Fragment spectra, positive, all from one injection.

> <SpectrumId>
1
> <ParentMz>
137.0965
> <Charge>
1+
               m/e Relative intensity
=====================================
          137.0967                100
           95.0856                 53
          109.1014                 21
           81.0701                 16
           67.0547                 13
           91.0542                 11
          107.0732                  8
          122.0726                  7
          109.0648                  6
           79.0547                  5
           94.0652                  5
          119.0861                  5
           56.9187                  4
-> Composition C9H13O+; not identified further. Estimated probability 1.00. tR 189 s.

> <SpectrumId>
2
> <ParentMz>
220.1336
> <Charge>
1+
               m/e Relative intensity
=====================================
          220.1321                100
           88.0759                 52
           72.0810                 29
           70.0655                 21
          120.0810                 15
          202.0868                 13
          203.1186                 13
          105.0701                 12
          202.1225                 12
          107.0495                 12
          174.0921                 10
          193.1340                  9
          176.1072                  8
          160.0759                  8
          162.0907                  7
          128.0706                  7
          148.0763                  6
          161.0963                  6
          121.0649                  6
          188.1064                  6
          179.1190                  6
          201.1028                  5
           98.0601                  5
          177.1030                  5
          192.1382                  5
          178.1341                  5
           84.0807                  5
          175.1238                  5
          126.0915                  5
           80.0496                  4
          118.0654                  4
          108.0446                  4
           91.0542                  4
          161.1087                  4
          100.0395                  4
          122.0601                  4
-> Unknown. tR 181 s.

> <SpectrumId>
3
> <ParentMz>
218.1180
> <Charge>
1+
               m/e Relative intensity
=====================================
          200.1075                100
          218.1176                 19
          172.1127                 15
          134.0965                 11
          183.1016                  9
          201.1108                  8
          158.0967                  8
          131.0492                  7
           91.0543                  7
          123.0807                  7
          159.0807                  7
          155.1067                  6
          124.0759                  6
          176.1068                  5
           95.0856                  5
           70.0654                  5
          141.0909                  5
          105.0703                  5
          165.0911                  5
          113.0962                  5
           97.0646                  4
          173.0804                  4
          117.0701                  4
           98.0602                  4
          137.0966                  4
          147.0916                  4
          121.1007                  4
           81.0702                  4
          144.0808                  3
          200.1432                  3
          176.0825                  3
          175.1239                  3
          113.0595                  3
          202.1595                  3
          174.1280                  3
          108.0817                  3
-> Fragments: 200.1075 C13H14NO+, 172.1127 C12H14N+. Composition C13H16NO2+; not identified further. Estimated probability 1.00. tR 196 s.

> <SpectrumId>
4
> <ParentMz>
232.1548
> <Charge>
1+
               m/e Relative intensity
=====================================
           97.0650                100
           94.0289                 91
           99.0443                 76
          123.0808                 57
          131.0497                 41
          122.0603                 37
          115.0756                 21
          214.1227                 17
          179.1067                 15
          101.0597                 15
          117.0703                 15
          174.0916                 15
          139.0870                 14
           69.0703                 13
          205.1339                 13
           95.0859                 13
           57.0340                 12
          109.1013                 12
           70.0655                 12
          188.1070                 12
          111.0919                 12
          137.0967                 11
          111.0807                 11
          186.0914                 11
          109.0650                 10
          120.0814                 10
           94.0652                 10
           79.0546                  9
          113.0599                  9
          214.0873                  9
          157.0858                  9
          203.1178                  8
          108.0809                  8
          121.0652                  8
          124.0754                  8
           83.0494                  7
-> Composition C11H22NO4+; not identified further. Estimated probability 1.00. tR 183 s.

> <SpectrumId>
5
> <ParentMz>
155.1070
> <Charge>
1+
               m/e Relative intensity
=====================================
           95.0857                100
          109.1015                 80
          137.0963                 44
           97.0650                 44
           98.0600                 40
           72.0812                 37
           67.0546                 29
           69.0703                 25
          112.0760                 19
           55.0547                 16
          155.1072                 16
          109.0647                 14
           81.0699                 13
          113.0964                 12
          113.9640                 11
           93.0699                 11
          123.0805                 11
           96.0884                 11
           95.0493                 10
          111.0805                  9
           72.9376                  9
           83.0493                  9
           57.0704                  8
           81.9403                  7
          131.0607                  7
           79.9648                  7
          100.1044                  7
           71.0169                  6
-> C9H15O2+; most likely C9H14O2 as [M+H]+. No structure assigned. Estimated probability 0.95. tR 196 s.

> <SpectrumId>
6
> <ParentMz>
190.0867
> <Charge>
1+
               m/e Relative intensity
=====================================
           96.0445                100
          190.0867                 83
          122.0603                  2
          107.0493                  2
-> Composition C11H12NO2+; not identified further. Estimated probability 0.97. tR 194 s.

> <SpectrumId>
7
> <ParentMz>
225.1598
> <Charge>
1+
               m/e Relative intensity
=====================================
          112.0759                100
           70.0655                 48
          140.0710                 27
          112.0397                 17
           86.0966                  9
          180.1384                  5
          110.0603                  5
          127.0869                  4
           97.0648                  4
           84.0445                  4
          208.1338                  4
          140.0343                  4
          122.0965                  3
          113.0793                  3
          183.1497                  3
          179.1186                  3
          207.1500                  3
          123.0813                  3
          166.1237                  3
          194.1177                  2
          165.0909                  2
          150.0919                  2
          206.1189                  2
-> Composition C12H21N2O2+; not identified further. Estimated probability 0.99. tR 188 s.

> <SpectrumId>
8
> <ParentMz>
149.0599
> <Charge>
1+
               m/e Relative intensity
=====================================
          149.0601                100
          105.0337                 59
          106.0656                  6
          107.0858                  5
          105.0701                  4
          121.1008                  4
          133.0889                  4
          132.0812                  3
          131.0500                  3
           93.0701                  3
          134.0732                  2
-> Assigned ions: 131.0500 C9H7O+, 105.0701 C8H9+, 105.0337 C7H5O+, 93.0701 C7H9+. Composition C9H9O2+; not identified further. May be an in-source fragment. Estimated probability 1.00. tR 191 s.

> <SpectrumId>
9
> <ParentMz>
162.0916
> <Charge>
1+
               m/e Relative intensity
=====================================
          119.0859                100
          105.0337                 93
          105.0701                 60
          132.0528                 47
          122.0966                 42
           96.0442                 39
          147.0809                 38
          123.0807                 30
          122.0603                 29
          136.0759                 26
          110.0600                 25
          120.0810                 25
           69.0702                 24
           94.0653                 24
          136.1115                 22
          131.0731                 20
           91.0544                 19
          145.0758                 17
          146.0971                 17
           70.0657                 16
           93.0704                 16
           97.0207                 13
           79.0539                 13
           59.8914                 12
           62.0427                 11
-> Composition C10H12NO+; not identified further. Estimated probability 0.98. tR 186 s.

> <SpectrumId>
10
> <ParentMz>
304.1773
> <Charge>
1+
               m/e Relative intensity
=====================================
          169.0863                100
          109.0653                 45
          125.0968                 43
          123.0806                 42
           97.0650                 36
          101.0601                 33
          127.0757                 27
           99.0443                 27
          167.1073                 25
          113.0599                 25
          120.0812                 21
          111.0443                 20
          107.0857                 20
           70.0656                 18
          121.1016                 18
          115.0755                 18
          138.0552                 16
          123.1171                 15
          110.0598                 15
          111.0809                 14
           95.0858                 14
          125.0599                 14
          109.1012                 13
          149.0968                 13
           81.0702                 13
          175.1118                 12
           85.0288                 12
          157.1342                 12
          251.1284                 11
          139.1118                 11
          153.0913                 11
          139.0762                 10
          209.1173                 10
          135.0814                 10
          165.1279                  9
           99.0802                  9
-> Composition C14H26NO6+; not identified further. Estimated probability 1.00. tR 191 s.

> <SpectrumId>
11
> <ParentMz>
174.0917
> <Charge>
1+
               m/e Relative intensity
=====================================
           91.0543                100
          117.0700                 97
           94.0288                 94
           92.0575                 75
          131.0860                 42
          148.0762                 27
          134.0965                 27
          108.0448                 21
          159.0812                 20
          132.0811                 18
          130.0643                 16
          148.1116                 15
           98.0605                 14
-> Composition C11H12NO+; not identified further. Estimated probability 0.98. tR 192 s.

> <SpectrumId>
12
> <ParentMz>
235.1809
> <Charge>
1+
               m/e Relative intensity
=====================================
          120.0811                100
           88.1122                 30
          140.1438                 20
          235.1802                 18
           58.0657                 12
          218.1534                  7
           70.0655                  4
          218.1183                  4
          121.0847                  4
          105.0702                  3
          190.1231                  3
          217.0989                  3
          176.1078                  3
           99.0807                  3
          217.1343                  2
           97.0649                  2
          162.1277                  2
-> Assigned ions: 120.0811 C8H10N+, 88.1122 C5H14N+. Composition C14H23N2O+; not identified further. Estimated probability 1.00. tR 188 s.

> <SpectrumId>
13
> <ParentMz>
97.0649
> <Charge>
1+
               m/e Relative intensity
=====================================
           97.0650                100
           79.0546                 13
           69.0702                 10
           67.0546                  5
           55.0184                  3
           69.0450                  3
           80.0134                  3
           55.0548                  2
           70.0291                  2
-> Composition C6H9O+; not identified further. Estimated probability 1.00. tR 187 s.

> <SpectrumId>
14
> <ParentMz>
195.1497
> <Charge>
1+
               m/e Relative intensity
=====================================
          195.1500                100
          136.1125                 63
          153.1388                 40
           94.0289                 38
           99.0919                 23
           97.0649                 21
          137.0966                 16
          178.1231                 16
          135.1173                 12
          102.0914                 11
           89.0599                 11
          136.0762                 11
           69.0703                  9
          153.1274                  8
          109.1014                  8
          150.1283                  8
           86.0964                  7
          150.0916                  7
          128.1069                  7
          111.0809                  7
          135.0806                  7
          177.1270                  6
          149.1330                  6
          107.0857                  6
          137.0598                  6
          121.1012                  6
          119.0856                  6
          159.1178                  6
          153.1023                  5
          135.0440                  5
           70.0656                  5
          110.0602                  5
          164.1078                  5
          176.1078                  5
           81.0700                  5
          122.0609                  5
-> Tentative composition C11H19N2O+. Estimated probability 0.88. tR 198 s.

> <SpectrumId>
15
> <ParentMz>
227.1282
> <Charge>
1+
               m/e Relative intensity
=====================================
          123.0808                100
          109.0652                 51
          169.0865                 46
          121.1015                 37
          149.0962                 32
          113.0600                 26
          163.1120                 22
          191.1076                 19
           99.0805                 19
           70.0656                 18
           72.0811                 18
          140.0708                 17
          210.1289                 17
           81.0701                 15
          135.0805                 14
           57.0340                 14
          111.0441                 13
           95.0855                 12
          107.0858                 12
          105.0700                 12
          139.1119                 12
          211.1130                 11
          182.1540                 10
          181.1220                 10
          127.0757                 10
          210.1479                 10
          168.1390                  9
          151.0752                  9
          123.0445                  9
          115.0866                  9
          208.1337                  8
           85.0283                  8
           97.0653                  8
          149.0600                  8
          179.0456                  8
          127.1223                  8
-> Fragments: 169.0865 C9H13O3+, 123.0808 C8H11O+, 121.1015 C9H13+, 109.0652 C7H9O+. Level 4: C12H19O4+. tR 183 s.

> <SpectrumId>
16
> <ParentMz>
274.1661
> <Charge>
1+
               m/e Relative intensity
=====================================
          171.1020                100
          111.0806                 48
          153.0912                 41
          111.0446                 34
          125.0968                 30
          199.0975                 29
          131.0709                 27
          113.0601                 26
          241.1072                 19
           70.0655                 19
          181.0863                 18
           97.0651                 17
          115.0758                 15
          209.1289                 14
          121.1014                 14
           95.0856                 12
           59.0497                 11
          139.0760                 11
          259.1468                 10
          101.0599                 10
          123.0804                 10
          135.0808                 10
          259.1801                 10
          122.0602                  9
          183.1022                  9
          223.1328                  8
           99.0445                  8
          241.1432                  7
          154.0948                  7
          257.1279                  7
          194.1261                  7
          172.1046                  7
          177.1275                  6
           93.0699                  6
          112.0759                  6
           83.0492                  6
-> Assigned ions: 171.1020 C9H15O3+, 111.0806 C7H11O+. C13H24NO5+; most likely C13H20O5 as [M+NH4]+. No structure assigned. Estimated probability 0.95. tR 183 s.

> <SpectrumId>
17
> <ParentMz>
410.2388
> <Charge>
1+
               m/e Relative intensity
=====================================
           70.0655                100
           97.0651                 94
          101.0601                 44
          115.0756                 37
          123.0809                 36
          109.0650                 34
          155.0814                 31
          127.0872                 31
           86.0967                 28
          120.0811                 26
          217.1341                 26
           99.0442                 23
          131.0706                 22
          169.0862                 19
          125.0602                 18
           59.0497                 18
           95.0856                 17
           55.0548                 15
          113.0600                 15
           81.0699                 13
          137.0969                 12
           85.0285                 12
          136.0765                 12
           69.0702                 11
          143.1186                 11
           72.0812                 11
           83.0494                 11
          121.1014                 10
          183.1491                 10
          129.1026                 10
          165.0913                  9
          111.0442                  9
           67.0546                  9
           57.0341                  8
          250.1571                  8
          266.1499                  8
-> Composition C18H36NO9+; not identified further. Estimated probability 0.91. tR 181 s.

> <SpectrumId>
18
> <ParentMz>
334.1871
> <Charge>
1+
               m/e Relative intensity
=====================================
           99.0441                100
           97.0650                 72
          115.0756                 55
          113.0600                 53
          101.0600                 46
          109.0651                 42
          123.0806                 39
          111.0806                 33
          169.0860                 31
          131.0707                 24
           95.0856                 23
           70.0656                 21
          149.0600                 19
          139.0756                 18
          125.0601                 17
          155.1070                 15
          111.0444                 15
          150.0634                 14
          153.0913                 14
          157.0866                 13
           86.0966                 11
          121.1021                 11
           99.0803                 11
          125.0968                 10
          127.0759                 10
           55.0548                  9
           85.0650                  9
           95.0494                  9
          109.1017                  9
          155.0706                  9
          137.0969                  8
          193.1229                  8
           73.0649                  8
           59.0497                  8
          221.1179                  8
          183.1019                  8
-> Fragments: 115.0756 C6H11O2+, 99.0441 C5H7O2+, 97.0650 C6H9O+. Composition C15H28NO7+; not identified further. Estimated probability 0.98. tR 191 s.

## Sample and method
Species: Homo sapiens
MS platform: Q Exactive
Method: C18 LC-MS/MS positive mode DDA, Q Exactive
Treatment: peroxymonosulfate bleaching
Material: tooth crown (enamel and dentin)
Study: phase 3 300 human teeth samples
Tags: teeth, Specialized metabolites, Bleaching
